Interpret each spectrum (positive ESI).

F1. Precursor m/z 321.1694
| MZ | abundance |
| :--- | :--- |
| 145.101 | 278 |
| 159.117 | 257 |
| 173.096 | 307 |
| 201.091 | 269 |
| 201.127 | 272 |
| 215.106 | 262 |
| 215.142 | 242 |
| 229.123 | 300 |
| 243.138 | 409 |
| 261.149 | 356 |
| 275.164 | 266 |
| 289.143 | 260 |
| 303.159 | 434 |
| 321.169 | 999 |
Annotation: Fragments: 303.159 C18H23O4+, 261.149 C16H21O3+, 243.138 C16H19O2+, 173.096 C12H13O+. Likely formula C18H24O5 ([M+H]+, ion C18H25O5+). Elutes at 472 s.

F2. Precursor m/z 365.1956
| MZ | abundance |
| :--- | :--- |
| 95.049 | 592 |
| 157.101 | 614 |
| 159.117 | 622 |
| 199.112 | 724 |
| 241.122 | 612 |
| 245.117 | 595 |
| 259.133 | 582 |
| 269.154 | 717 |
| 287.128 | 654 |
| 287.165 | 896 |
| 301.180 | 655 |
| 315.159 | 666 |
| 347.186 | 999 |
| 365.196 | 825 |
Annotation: Fragment formulas: 347.186 C20H27O5+, 287.165 C18H23O3+, 269.154 C18H21O2+, 199.112 C14H15O+. Likely formula C20H28O6 ([M+H]+, ion C20H29O6+). Elutes at 473 s.

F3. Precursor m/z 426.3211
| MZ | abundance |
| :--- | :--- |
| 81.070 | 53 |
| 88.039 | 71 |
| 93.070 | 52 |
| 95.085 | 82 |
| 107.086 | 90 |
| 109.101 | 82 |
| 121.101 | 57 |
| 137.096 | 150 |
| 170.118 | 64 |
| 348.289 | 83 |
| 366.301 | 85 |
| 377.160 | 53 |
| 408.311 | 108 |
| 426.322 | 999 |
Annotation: Ion formula C24H44NO5+; adduct and structure open. Elutes at 475 s.

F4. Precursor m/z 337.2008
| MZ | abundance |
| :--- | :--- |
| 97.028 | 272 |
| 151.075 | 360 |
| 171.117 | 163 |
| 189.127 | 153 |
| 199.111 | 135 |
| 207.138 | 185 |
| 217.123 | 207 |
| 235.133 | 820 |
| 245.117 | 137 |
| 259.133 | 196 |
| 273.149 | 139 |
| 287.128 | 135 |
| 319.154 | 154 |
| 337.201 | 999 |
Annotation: Fragments: 259.133 C16H19O3+, 235.133 C14H19O3+, 217.123 C14H17O2+, 207.138 C13H19O2+, 151.075 C9H11O2+, 97.028 C5H5O2+. Ion formula C19H29O5+; adduct and structure open. Elutes at 475 s.

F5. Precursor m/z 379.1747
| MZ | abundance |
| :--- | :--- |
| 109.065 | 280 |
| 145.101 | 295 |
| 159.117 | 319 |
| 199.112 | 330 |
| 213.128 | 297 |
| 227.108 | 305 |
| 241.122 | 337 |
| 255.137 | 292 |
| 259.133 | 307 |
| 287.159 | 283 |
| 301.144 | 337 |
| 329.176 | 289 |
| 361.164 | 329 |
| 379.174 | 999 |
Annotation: Peaks explained: 301.144 C18H21O4+, 241.122 C16H17O2+, 199.112 C14H15O+. Likely formula C20H26O7 ([M+H]+, ion C20H27O7+). Elutes at 476 s.

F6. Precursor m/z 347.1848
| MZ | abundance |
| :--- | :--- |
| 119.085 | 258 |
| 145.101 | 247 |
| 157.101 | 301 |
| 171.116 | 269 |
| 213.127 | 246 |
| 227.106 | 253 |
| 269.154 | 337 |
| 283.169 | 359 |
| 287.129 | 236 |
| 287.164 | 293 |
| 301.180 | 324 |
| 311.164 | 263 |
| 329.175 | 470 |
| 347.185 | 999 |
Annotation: Peaks explained: 329.175 C20H25O4+, 301.180 C19H25O3+, 287.164 C18H23O3+, 283.169 C19H23O2+, 269.154 C18H21O2+, 157.101 C12H13+. Ion formula C20H27O5+; adduct and structure open. Elutes at 476 s.

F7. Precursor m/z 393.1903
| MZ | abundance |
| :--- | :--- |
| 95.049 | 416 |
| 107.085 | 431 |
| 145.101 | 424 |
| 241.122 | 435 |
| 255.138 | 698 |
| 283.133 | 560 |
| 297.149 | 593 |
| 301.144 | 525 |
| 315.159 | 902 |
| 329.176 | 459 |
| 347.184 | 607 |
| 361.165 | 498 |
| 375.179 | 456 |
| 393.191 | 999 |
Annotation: Fragments: 347.184 C20H27O5+, 315.159 C19H23O4+, 297.149 C19H21O3+, 255.138 C17H19O2+. Likely formula C21H28O7 ([M+H]+, ion C21H29O7+). Elutes at 477 s.

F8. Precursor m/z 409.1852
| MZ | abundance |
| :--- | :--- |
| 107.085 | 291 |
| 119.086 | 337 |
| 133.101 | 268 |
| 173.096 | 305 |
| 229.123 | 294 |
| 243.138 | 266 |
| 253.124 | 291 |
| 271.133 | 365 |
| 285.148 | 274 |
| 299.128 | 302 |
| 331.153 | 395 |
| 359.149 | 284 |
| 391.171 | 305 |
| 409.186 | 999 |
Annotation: Fragments: 331.153 C19H23O5+, 299.128 C18H19O4+, 271.133 C17H19O3+, 229.123 C15H17O2+, 173.096 C12H13O+, 119.086 C9H11+. Ion formula C21H29O8+; adduct and structure open. Elutes at 477 s.

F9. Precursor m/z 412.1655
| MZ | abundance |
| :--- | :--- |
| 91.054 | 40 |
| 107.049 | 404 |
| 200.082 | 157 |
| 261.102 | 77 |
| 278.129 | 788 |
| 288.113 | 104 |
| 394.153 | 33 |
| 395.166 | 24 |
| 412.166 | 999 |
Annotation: Assigned ions: 278.129 C17H16N3O+, 200.082 C11H10N3O+, 107.049 C7H7O+. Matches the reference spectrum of Coelenteramide. Formula C25H21N3O3, ion [M+H]+, structure O=C(Cc1ccc(O)cc1)Nc1ncc(-c2ccc(O)cc2)nc1Cc1ccccc1. Compound class: Benzenoids > Benzene and substituted derivatives. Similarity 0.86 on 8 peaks. Elutes at 478 s.

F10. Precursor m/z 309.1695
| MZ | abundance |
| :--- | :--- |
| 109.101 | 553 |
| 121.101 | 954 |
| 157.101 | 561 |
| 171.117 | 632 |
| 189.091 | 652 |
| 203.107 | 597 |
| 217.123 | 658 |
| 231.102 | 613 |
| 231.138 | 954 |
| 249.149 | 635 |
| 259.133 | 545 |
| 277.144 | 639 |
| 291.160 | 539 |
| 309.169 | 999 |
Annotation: Fragments: 231.138 C15H19O2+, 121.101 C9H13+. Ion formula C17H25O5+; adduct and structure open. Elutes at 478 s.

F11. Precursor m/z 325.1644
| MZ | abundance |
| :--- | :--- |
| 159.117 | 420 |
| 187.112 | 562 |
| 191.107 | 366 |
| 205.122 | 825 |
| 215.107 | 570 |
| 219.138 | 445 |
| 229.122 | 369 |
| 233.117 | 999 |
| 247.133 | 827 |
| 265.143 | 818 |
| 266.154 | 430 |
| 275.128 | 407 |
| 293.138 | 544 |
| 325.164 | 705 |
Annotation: Main product ions: 247.133 C15H19O3+, 233.117 C14H17O3+. Likely formula C17H24O6 ([M+H]+, ion C17H25O6+). Elutes at 479 s.

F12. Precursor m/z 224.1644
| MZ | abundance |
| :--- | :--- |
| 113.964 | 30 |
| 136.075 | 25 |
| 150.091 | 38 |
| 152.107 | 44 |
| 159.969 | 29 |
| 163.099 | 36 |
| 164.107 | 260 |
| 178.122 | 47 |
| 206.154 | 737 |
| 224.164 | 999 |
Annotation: Main product ions: 206.154 C13H20NO+, 178.122 C11H16NO+, 164.107 C10H14NO+. Likely formula C13H21NO2 ([M+H]+, ion C13H22NO2+). Elutes at 481 s.

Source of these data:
Source given for the study: environmental samples
Mass spectrometer: Q Exactive
Sample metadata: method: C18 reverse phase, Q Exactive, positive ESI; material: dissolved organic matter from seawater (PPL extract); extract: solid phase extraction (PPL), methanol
Data set: Lab ETNP 2017 and 2018
Tags: DOM, marine metabolomes
